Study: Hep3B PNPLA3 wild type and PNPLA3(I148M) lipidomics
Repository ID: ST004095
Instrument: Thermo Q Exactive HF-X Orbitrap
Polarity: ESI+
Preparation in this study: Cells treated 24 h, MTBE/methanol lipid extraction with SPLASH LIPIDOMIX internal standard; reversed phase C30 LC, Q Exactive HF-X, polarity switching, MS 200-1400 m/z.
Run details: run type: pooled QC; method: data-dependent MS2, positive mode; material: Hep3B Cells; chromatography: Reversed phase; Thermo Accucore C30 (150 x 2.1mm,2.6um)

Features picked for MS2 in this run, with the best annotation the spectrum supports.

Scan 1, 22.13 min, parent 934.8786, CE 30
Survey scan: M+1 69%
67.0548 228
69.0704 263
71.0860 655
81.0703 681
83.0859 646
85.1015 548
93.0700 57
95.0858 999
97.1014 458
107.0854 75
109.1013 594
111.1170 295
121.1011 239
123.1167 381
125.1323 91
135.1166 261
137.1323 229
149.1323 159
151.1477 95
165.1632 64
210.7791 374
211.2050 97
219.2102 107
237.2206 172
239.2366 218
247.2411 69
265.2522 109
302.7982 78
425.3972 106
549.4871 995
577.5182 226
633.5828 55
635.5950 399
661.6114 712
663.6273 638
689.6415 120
triacylglycerol; TG 56:1; C59H112O6; [M+NH4]+.
Peak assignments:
  633.5828 C41H77O4+
  265.2522 C18H33O+
  239.2366 C16H31O+
  165.1632 C12H21+
  151.1477 C11H19+
  149.1323 C11H17+
  137.1323 C10H17+
  135.1166 C10H15+
  125.1323 C9H17+
  123.1167 C9H15+
  121.1011 C9H13+
  111.1170 C8H15+
  109.1013 C8H13+
  107.0854 C8H11+
  97.1014 C7H13+
  95.0858 C7H11+
  93.0700 C7H9+
  85.1015 C6H13+
  83.0859 C6H11+
  81.0703 C6H9+
  71.0860 C5H11+
  69.0704 C5H9+
  67.0548 C5H7+

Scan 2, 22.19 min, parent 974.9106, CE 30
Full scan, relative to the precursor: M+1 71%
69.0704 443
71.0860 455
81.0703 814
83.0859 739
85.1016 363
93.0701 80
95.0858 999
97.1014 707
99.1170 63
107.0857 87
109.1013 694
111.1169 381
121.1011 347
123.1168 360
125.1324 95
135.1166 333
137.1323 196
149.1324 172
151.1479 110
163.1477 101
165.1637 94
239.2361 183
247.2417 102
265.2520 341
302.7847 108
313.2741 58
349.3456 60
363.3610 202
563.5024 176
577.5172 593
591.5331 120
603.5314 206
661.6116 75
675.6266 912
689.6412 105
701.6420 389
Level 3: TG 59:2 | C62H116O6 | [M+NH4]+. Sum composition; the individual chains are not resolved.
Peak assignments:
  313.2741 C19H37O3+
  247.2417 C18H31+
  165.1637 C12H21+
  163.1477 C12H19+
  151.1479 C11H19+
  149.1324 C11H17+
  137.1323 C10H17+
  135.1166 C10H15+
  125.1324 C9H17+
  123.1168 C9H15+
  121.1011 C9H13+
  111.1169 C8H15+
  109.1013 C8H13+
  107.0857 C8H11+
  99.1170 C7H15+
  97.1014 C7H13+
  95.0858 C7H11+
  93.0701 C7H9+
  85.1016 C6H13+
  83.0859 C6H11+
  81.0703 C6H9+
  71.0860 C5H11+
  69.0704 C5H9+

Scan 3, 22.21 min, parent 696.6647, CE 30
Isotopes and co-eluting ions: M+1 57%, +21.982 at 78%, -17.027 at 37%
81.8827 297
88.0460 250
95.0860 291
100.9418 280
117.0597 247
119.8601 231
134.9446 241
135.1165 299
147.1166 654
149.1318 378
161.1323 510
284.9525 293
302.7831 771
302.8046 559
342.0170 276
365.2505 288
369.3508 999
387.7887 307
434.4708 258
Lipid: CE 20:1 (C47H82O2, [M+NH4]+). The chain is known only by its carbons and double bonds.
Peak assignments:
  161.1323 C12H17+
  147.1166 C11H15+
  135.1165 C10H15+
  95.0860 C7H11+

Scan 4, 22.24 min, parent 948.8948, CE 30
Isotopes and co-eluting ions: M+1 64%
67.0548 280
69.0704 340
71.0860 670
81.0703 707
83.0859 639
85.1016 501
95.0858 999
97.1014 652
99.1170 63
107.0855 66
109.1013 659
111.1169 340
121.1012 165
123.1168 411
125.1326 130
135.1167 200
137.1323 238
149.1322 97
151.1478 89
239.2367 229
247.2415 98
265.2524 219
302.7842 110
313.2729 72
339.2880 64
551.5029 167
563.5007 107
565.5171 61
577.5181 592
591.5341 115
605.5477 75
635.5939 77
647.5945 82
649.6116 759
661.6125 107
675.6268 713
Level 3: TG 57:1 | C60H114O6 | [M+NH4]+.
Peak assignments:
  661.6125 C43H81O4+
  265.2524 C18H33O+
  239.2367 C16H31O+
  151.1478 C11H19+
  149.1322 C11H17+
  137.1323 C10H17+
  135.1167 C10H15+
  125.1326 C9H17+
  123.1168 C9H15+
  121.1012 C9H13+
  111.1169 C8H15+
  109.1013 C8H13+
  107.0855 C8H11+
  99.1170 C7H15+
  97.1014 C7H13+
  95.0858 C7H11+
  85.1016 C6H13+
  83.0859 C6H11+
  81.0703 C6H9+
  71.0860 C5H11+
  69.0704 C5H9+
  67.0548 C5H7+

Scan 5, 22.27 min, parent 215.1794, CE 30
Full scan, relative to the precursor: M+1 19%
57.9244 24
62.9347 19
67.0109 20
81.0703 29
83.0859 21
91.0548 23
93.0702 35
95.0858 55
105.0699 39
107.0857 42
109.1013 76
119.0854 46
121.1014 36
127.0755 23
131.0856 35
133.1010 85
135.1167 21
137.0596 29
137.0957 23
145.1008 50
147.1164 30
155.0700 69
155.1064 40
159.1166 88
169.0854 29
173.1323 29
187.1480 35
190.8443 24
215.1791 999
Composition C16H23+; not identified further. Confidence 1.00.
Peak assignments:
  215.1791 C16H23+ (precursor)
  187.1480 C14H19+ loss of C2H4
  173.1323 C13H17+ loss of C3H6
  159.1166 C12H15+ loss of C4H8
  147.1164 C11H15+ loss of C5H8
  145.1008 C11H13+ loss of C5H10
  135.1167 C10H15+ loss of C6H8
  133.1010 C10H13+ loss of C6H10
  131.0856 C10H11+ loss of C6H12
  121.1014 C9H13+ loss of C7H10
  119.0854 C9H11+ loss of C7H12
  109.1013 C8H13+
  107.0857 C8H11+
  105.0699 C8H9+
  95.0858 C7H11+
  93.0702 C7H9+
  91.0548 C7H7+
  83.0859 C6H11+
  81.0703 C6H9+

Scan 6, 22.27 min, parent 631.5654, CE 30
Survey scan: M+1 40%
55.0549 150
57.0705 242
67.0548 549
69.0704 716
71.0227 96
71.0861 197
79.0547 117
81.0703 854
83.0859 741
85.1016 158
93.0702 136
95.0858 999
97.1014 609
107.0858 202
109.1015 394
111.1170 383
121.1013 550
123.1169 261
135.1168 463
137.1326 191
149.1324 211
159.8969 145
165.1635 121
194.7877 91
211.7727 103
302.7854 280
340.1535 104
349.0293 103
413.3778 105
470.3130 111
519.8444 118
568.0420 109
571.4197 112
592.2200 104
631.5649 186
Best ion formula, uncertain: C41H75O4+.
Peak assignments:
  631.5649 C41H75O4+ (precursor)
  413.3778 C29H49O+
  165.1635 C12H21+
  149.1324 C11H17+
  137.1326 C10H17+
  135.1168 C10H15+
  123.1169 C9H15+
  121.1013 C9H13+
  111.1170 C8H15+
  109.1015 C8H13+
  107.0858 C8H11+
  97.1014 C7H13+
  95.0858 C7H11+
  93.0702 C7H9+
  85.1016 C6H13+
  83.0859 C6H11+
  81.0703 C6H9+
  79.0547 C6H7+
  71.0861 C5H11+
  69.0704 C5H9+
  67.0548 C5H7+
  57.0705 C4H9+
  55.0549 C4H7+

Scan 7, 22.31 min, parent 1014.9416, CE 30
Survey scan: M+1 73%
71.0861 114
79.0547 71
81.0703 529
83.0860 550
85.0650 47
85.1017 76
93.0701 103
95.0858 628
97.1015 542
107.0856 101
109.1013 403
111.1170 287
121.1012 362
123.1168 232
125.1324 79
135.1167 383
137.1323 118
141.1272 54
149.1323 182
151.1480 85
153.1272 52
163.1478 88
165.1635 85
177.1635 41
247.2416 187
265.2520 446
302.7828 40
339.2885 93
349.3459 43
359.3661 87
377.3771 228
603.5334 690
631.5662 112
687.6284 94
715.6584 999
Level 3: TG 62:3 | C65H120O6 | [M+NH4]+.
Peak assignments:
  687.6284 C45H83O4+
  631.5662 C41H75O4+
  247.2416 C18H31+
  177.1635 C13H21+
  165.1635 C12H21+
  163.1478 C12H19+
  153.1272 C10H17O+
  151.1480 C11H19+
  149.1323 C11H17+
  141.1272 C9H17O+
  137.1323 C10H17+
  135.1167 C10H15+
  125.1324 C9H17+
  123.1168 C9H15+
  121.1012 C9H13+
  111.1170 C8H15+
  109.1013 C8H13+
  107.0856 C8H11+
  97.1015 C7H13+
  95.0858 C7H11+
  93.0701 C7H9+
  85.1017 C6H13+
  85.0650 C5H9O+
  83.0860 C6H11+
  81.0703 C6H9+
  79.0547 C6H7+
  71.0861 C5H11+

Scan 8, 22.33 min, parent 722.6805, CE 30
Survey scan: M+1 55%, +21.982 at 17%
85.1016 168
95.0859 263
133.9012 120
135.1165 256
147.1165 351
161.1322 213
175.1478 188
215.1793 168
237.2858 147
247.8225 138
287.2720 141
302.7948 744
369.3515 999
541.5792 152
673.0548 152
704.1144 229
cholesteryl ester; CE 22:2; C49H84O2; [M+NH4]+.
Peak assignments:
  369.3515 C27H45+
  215.1793 C16H23+
  175.1478 C13H19+
  161.1322 C12H17+
  147.1165 C11H15+
  135.1165 C10H15+
  95.0859 C7H11+
  85.1016 C6H13+

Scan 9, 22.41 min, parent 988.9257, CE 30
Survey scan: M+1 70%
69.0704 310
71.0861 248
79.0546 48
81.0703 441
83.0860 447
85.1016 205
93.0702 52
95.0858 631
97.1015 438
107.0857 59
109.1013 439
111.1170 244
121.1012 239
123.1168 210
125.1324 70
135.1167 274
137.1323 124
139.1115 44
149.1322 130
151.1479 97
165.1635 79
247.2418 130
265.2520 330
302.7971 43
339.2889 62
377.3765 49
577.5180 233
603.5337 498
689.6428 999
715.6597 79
[M+NH4]+ of TG 60:2, C63H118O6 (rule-based lipid annotation).
Peak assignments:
  715.6597 C47H87O4+
  247.2418 C18H31+
  165.1635 C12H21+
  151.1479 C11H19+
  149.1322 C11H17+
  139.1115 C9H15O+
  137.1323 C10H17+
  135.1167 C10H15+
  125.1324 C9H17+
  123.1168 C9H15+
  121.1012 C9H13+
  111.1170 C8H15+
  109.1013 C8H13+
  107.0857 C8H11+
  97.1015 C7H13+
  95.0858 C7H11+
  93.0702 C7H9+
  85.1016 C6H13+
  83.0860 C6H11+
  81.0703 C6H9+
  79.0546 C6H7+
  71.0861 C5H11+
  69.0704 C5H9+

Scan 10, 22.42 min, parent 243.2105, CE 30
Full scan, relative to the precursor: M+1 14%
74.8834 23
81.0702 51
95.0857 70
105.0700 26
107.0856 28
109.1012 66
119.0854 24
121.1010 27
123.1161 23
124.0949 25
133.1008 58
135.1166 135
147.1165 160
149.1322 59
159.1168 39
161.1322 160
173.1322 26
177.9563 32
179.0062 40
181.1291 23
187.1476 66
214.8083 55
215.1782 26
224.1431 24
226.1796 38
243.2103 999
Composition C18H27+; not identified further. Confidence 1.00.
Peak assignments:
  243.2103 C18H27+ (precursor)
  187.1476 C14H19+ loss of C4H8
  173.1322 C13H17+ loss of C5H10
  161.1322 C12H17+ loss of C6H10
  159.1168 C12H15+ loss of C6H12
  149.1322 C11H17+ loss of C7H10
  147.1165 C11H15+ loss of C7H12
  135.1166 C10H15+
  133.1008 C10H13+
  123.1161 C9H15+
  121.1010 C9H13+
  119.0854 C9H11+
  109.1012 C8H13+
  107.0856 C8H11+
  105.0700 C8H9+
  95.0857 C7H11+
  81.0702 C6H9+

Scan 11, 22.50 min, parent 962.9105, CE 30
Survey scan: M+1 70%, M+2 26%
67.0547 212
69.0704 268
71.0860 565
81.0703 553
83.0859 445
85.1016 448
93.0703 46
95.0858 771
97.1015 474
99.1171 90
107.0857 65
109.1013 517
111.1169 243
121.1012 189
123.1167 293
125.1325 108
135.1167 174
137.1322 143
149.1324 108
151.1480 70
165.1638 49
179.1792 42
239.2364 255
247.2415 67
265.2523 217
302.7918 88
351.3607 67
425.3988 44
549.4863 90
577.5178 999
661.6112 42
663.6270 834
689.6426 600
Level 3: TG 58:1 | C61H116O6 | [M+NH4]+.
Peak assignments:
  425.3988 C27H53O3+
  265.2523 C18H33O+
  179.1792 C13H23+
  165.1638 C12H21+
  151.1480 C11H19+
  149.1324 C11H17+
  137.1322 C10H17+
  135.1167 C10H15+
  125.1325 C9H17+
  123.1167 C9H15+
  121.1012 C9H13+
  111.1169 C8H15+
  109.1013 C8H13+
  107.0857 C8H11+
  99.1171 C7H15+
  97.1015 C7H13+
  95.0858 C7H11+
  93.0703 C7H9+
  85.1016 C6H13+
  83.0859 C6H11+
  81.0703 C6H9+
  71.0860 C5H11+
  69.0704 C5H9+
  67.0547 C5H7+

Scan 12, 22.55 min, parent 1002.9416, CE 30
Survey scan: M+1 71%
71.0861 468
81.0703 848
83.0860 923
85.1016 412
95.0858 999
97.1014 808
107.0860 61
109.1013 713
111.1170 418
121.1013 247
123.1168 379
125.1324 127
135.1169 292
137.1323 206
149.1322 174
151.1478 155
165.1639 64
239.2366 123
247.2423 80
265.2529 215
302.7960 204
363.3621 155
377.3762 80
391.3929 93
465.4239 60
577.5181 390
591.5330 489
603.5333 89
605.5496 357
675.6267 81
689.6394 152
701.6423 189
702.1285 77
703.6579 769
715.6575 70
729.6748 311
Level 3: TG 61:2 | C64H120O6 | [M+NH4]+. Sum composition; the individual chains are not resolved.
Peak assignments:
  363.3621 C25H47O+
  265.2529 C18H33O+
  247.2423 C18H31+
  239.2366 C16H31O+
  165.1639 C12H21+
  151.1478 C11H19+
  149.1322 C11H17+
  137.1323 C10H17+
  135.1169 C10H15+
  125.1324 C9H17+
  123.1168 C9H15+
  121.1013 C9H13+
  111.1170 C8H15+
  109.1013 C8H13+
  107.0860 C8H11+
  97.1014 C7H13+
  95.0858 C7H11+
  85.1016 C6H13+
  83.0860 C6H11+
  81.0703 C6H9+
  71.0861 C5H11+
